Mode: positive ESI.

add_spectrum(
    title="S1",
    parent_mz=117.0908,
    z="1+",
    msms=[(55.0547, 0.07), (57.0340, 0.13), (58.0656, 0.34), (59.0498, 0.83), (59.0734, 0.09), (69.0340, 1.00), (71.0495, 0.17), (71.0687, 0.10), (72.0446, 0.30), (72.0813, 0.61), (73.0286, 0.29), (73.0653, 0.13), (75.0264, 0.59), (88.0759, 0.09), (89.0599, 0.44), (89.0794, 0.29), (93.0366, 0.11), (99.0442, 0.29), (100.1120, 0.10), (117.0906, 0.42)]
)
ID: Assigned ions: 69.0340 C4H5O+, 59.0498 C3H7O+. Composition C6H13O2+; not identified further. Estimated probability 0.97. RT = 7.7 min

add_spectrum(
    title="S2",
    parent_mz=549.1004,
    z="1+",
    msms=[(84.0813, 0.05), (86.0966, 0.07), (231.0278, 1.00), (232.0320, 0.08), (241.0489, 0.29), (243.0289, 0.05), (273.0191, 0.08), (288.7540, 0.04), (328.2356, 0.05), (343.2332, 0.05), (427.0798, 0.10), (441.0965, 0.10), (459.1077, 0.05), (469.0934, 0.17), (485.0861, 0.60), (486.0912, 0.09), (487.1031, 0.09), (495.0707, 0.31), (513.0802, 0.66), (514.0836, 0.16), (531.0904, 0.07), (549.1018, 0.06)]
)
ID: Main product ions: 513.0802 C28H17O10+, 495.0707 C28H15O9+, 485.0861 C27H17O9+, 231.0278 C12H7O5+. Ion C28H21O12+, likely [M+H]+ of C28H20O12; structure open. Estimated probability 0.90. RT = 7.7 min

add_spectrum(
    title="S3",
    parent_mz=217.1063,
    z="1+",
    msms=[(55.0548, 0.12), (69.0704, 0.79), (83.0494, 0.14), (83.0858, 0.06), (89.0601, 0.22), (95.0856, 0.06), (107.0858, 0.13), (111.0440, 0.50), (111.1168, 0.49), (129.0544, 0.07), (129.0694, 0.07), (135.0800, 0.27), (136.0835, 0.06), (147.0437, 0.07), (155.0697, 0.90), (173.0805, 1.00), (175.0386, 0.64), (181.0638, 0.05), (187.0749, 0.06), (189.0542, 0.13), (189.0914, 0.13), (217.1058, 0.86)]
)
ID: Peaks explained: 173.0805 C8H13O4+, 155.0697 C8H11O3+, 69.0704 C5H9+. Composition C10H17O5+; not identified further. Estimated probability 0.93. RT = 7.7 min

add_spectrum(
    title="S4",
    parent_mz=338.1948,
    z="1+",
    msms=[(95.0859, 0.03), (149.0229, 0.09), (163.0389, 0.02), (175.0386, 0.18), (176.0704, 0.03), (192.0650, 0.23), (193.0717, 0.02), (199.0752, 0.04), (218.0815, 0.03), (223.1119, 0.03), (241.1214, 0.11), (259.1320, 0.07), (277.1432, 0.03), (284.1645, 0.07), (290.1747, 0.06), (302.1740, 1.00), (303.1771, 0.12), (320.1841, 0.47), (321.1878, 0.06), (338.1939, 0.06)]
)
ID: Main product ions: 320.1841 C18H26NO4+, 302.1740 C18H24NO3+, 241.1214 C16H17O2+, 192.0650 C10H10NO3+, 175.0386 C10H7O3+, 149.0229 C8H5O3+. Ion C18H28NO5+, likely [M+H]+ of C18H27NO5; structure open. Estimated probability 0.96. RT = 7.8 min

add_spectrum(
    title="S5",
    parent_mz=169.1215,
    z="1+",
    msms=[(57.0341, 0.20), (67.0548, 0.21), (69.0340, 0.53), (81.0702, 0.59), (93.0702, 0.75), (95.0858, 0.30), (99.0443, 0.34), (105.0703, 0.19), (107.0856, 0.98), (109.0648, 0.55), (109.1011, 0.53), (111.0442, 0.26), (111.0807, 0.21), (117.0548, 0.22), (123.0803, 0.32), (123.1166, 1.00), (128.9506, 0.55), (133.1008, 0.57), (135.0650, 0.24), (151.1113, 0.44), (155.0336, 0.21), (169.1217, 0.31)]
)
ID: Fragment formulas: 123.1166 C9H15+, 107.0856 C8H11+, 93.0702 C7H9+. Composition C10H17O2+; not identified further. Estimated probability 1.00. RT = 7.8 min

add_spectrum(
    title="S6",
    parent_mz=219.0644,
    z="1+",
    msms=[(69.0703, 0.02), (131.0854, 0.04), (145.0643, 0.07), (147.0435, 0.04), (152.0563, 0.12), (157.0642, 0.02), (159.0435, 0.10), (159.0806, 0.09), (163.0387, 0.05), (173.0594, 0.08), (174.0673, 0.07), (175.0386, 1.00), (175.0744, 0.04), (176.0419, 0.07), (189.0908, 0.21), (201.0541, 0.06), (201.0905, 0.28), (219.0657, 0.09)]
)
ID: Main product ions: 175.0386 C10H7O3+, 159.0435 C10H7O2+. Composition C12H11O4+; not identified further. Estimated probability 1.00. RT = 7.8 min

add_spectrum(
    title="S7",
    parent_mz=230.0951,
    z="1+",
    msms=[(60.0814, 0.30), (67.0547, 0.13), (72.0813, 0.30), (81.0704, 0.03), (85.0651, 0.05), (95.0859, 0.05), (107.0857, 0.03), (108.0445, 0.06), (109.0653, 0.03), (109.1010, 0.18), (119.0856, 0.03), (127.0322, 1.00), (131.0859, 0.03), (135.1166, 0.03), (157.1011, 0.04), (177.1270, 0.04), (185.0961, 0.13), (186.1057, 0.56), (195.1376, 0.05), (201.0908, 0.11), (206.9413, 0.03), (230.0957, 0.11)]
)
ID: Fragments: 186.1057 C8H16N3S+, 127.0322 C5H7N2S+. Composition C9H16N3O2S+; not identified further. Estimated probability 1.00. RT = 7.8 min

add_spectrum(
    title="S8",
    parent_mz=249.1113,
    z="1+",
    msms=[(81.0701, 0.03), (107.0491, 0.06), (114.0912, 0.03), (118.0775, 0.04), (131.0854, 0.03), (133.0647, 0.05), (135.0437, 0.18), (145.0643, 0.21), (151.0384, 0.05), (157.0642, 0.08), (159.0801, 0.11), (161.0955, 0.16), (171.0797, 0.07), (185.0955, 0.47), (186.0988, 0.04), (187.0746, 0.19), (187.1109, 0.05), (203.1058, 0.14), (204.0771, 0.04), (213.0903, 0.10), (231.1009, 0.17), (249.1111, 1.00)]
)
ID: Peaks explained: 185.0955 C13H13O+, 145.0643 C10H9O+. Ion C14H17O4+, likely [M+H]+ of C14H16O4; structure open. Estimated probability 0.82. RT = 7.9 min

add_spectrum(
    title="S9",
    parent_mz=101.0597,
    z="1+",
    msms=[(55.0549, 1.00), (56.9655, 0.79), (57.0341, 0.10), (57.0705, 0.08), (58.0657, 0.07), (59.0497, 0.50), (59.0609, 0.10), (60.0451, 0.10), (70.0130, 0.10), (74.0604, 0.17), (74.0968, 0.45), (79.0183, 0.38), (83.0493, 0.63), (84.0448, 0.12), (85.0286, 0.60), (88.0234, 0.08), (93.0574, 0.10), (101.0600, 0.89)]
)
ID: Fragment formulas: 83.0493 C5H7O+, 55.0549 C4H7+. Ion C5H9O2+, likely [M+H]+ of C5H8O2; structure open. Estimated probability 0.97. RT = 7.9 min.
Ranked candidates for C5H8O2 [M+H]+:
- Acetylacetone, CC(=O)CC(C)=O 35%
- 4-Oxopentanal, CC(=O)CCC=O 10%
- Glutaraldehyde, O=CCCCC=O 9%
- other 46%

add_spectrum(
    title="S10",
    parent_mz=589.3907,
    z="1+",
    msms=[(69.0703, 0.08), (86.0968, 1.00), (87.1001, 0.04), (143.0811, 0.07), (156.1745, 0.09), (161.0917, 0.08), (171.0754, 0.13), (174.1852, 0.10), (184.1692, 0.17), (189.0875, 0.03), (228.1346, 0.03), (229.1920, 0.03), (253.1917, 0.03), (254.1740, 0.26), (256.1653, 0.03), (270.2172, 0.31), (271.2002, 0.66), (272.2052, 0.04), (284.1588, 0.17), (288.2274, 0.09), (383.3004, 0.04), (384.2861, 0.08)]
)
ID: Fragments: 270.2172 C14H28N3O2+, 86.0968 C5H12N+. Ion C27H53N6O8+, likely [M+H]+ of C27H52N6O8; structure open. Estimated probability 0.90. RT = 7.9 min

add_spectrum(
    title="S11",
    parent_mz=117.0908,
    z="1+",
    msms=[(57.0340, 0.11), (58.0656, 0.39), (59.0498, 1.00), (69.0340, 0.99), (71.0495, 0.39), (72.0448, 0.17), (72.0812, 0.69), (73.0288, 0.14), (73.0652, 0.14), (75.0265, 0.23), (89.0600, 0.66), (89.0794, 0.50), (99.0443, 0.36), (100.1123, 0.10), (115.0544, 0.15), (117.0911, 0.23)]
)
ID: Assigned ions: 89.0600 C4H9O2+, 71.0495 C4H7O+, 69.0340 C4H5O+, 59.0498 C3H7O+. Composition C6H13O2+; not identified further. Estimated probability 0.97. RT = 7.9 min

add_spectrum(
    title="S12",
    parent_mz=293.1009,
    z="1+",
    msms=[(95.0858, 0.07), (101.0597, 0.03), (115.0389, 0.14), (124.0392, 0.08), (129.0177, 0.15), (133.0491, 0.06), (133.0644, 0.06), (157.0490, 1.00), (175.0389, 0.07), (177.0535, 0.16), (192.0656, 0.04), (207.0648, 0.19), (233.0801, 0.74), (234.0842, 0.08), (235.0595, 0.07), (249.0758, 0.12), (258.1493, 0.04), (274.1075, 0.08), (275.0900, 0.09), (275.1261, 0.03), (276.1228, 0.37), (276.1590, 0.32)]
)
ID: Ion C15H17O6+, likely [M+H]+ of C15H16O6; structure open. Estimated probability 0.91. RT = 7.9 min

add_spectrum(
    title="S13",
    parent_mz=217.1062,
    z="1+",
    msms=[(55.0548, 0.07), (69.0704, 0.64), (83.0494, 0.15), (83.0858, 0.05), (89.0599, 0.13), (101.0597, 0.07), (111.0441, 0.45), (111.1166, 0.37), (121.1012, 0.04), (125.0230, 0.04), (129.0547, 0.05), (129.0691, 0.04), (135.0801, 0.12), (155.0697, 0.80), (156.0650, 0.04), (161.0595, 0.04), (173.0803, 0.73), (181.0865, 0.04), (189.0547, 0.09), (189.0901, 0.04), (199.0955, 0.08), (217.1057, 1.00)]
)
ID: Composition C10H17O5+; not identified further. Estimated probability 0.93. RT = 7.9 min

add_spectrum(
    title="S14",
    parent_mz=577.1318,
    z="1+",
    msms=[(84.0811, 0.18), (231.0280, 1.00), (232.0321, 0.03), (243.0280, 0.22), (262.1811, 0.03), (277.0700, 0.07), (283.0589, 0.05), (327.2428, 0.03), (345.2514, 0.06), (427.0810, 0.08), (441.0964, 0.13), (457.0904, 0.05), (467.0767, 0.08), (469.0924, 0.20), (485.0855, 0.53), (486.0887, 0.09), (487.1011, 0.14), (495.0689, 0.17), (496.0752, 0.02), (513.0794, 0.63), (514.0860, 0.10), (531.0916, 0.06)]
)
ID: No annotation. RT = 8.0 min

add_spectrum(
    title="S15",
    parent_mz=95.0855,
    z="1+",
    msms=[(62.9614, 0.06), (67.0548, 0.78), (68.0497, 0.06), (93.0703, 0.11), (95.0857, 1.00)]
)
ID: Composition C7H11+; not identified further. Estimated probability 0.99. RT = 8.0 min

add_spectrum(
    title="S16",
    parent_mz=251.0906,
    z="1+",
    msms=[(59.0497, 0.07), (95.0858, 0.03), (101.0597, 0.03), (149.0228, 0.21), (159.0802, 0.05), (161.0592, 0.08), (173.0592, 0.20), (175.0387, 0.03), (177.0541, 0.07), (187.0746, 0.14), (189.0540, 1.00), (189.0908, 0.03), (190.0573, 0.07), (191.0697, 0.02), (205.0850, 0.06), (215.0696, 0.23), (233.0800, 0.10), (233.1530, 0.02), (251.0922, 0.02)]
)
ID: Fragments: 215.0696 C13H11O3+, 189.0540 C11H9O3+, 173.0592 C11H9O2+, 149.0228 C8H5O3+. Composition C13H15O5+; not identified further. Estimated probability 1.00. RT = 8.0 min

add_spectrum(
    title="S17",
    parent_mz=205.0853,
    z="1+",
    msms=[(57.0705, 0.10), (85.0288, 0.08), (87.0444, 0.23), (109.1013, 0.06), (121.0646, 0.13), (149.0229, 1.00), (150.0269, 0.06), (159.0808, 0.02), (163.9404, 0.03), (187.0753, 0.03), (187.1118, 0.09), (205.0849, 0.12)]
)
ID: Peaks explained: 149.0229 C8H5O3+, 121.0646 C8H9O+, 87.0444 C4H7O2+. Composition C12H13O3+; not identified further. Estimated probability 1.00. RT = 8.1 min

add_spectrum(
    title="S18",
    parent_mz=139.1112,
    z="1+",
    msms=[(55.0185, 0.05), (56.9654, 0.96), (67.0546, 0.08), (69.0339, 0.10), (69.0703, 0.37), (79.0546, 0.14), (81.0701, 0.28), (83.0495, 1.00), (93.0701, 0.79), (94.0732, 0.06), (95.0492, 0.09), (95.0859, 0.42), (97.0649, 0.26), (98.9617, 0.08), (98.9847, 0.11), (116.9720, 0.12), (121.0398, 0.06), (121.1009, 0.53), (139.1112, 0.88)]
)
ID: Assigned ions: 121.1009 C9H13+, 95.0859 C7H11+, 93.0701 C7H9+, 83.0495 C5H7O+. Composition C9H15O+; not identified further. Estimated probability 1.00. RT = 8.1 min

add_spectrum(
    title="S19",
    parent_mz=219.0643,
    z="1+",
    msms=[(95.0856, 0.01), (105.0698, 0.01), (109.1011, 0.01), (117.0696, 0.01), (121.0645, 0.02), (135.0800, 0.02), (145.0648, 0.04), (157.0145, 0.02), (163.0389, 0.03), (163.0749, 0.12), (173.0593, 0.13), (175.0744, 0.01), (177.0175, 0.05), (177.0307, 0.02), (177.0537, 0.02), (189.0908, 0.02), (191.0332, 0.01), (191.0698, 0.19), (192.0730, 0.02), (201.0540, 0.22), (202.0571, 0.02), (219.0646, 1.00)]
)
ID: Main product ions: 201.0540 C12H9O3+, 191.0698 C11H11O3+, 173.0593 C11H9O2+, 163.0749 C10H11O2+. Composition C12H11O4+; not identified further. Estimated probability 1.00. RT = 8.2 min

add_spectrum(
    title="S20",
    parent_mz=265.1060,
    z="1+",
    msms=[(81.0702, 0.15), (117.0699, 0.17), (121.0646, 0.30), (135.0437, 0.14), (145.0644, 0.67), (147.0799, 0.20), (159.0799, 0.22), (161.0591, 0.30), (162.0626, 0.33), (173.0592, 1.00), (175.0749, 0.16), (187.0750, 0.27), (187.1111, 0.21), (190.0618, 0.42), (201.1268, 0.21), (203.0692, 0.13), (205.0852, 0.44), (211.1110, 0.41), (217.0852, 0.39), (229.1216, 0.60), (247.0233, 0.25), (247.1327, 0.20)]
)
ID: Peaks explained: 217.0852 C13H13O3+, 205.0852 C12H13O3+, 173.0592 C11H9O2+, 145.0644 C10H9O+. Ion C14H17O5+, likely [M+H]+ of C14H16O5; structure open. Estimated probability 0.96. RT = 8.2 min

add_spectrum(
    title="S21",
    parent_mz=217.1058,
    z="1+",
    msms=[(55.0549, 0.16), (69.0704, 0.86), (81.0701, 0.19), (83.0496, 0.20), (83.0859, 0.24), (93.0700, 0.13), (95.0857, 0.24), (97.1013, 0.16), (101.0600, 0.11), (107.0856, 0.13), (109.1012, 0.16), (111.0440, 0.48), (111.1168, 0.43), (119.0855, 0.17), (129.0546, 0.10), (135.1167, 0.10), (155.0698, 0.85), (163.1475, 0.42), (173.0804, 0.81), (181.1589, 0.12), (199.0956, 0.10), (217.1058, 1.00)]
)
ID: Fragment formulas: 155.0698 C8H11O3+, 69.0704 C5H9+. Composition C10H17O5+; not identified further. Estimated probability 0.93. RT = 8.2 min

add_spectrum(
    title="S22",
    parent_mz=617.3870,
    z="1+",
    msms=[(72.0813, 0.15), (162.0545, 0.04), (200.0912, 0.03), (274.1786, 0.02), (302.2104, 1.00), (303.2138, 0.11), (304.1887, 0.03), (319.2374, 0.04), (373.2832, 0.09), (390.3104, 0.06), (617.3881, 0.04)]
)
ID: No confident match or formula. RT = 8.2 min

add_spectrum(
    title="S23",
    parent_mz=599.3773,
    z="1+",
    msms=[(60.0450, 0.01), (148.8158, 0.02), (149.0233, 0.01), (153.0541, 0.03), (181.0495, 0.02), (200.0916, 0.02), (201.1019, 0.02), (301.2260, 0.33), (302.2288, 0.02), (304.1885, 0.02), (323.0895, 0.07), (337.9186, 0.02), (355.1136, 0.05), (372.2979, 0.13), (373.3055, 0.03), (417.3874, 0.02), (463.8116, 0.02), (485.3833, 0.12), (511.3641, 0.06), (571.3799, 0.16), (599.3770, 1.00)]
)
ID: Unassigned. RT = 8.2 min

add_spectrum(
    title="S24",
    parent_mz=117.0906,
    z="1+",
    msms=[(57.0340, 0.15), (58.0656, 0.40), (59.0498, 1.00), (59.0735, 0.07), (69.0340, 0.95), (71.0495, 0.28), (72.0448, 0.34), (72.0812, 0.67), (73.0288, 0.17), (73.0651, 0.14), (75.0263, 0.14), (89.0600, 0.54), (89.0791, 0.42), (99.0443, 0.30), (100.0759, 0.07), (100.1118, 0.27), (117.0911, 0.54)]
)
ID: Assigned ions: 69.0340 C4H5O+, 59.0498 C3H7O+. Composition C6H13O2+; not identified further. Estimated probability 0.97. RT = 8.2 min

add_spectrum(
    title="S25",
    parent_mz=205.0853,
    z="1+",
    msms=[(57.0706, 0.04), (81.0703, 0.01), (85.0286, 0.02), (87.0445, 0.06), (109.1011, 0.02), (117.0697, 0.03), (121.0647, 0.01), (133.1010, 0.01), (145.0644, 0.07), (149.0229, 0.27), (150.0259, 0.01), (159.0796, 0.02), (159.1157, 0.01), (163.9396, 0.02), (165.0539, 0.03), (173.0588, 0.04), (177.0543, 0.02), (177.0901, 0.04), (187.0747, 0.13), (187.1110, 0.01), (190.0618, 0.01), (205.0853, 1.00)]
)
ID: Composition C12H13O3+; not identified further. Estimated probability 0.98. RT = 8.3 min

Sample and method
Listed for the study as a whole: Bacteria, Fungi
Acquired on: Q Exactive Plus
Material: building material coupon swab
Setting: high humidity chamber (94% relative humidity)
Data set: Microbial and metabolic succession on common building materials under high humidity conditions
Keywords: metabolomics, built environment
Repository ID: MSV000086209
